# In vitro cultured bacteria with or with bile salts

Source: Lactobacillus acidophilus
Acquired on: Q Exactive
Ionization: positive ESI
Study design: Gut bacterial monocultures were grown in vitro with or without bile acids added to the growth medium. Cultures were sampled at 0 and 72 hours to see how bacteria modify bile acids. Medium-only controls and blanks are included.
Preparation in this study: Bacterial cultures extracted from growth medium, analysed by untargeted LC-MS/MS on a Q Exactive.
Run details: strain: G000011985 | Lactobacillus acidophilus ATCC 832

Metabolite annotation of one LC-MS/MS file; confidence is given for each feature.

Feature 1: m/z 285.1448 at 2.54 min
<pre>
70.065   9 (C4H8N+),
86.097   24 (C5H12N+),
98.060   34 (C5H8NO+),
126.055   100 (C6H8NO2+),
127.059   6,
193.134   24 (C11H17N2O+ (C2H4O4 lost)),
194.137   3,
221.128   20 (C12H17N2O2+ (CH2O2 + H2O lost)),
239.139   41 (C12H19N2O3+ (CH2O2 lost)),
240.143   5,
267.113   14,
267.134   12 (C13H19N2O4+ (H2O lost)),
285.144   6 (C13H21N2O5+ (precursor))
</pre>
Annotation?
Ion C13H21N2O5+, likely [M+H]+ of C13H20N2O5; structure open. Class: Carboxylic acids and derivatives.

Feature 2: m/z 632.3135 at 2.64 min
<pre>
70.065   40 (C4H8N+),
72.081   8 (C4H10N+),
84.044   62 (C4H6NO+),
86.097   93 (C5H12N+),
102.055   100 (C4H8NO2+),
110.071   9 (C5H8N3+),
129.066   12 (C5H9N2O2+),
129.102   12 (C6H13N2O+),
130.050   12 (C5H8NO3+),
132.102   56 (C6H14NO2+),
141.066   10 (C6H9N2O2+),
169.134   9 (C9H17N2O+),
195.077   8 (C9H11N2O3+),
197.129   92 (C10H17N2O2+),
198.132   9,
213.087   8 (C9H13N2O4+),
215.139   80 (C10H19N2O3+),
216.143   9,
225.123   33 (C11H17N2O3+),
226.118   17 (C10H16N3O3+),
229.154   7 (C11H21N2O3+),
231.098   9 (C9H15N2O5+),
241.082   35 (C10H13N2O5+),
243.134   62 (C11H19N2O4+),
244.139   6,
259.093   29 (C10H15N2O6+),
354.166   12 (C16H24N3O6+),
372.177   14 (C16H26N3O7+)
</pre>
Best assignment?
Ion C27H46N5O12+, likely [M+H]+ of C27H45N5O12; structure open.

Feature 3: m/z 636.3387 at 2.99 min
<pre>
70.065   100 (C4H8N+),
71.069   4,
73.029   4 (C3H5O2+),
86.096   12 (C5H12N+),
89.060   4,
116.071   20 (C5H10NO2+),
120.081   23 (C8H10N+),
136.076   14 (C8H10NO+),
233.128   73 (C13H17N2O2+),
233.165   13 (C14H21N2O+),
234.132   9,
261.123   50 (C14H17N2O3+),
261.160   8 (C15H21N2O2+),
262.127   7,
279.134   6 (C14H19N2O4+),
376.187   15 (C19H26N3O5+),
377.190   4
</pre>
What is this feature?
Ion C34H46N5O7+, likely [M+H]+ of C34H45N5O7; structure open.
Possible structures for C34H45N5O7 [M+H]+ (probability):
0.07 CCC(C)C(NC(=O)C(N)Cc1ccccc1)C(=O)N1CCCC1C(=O)NC(Cc1ccc(O)cc1)C(=O)N1CCCC1C(=O)O (in silico)
0.03 CC(C)CC(NC(=O)C(N)Cc1ccccc1)C(=O)N1CCCC1C(=O)NC(Cc1ccc(O)cc1)C(=O)N1CCCC1C(=O)O (in silico)
0.90 not listed
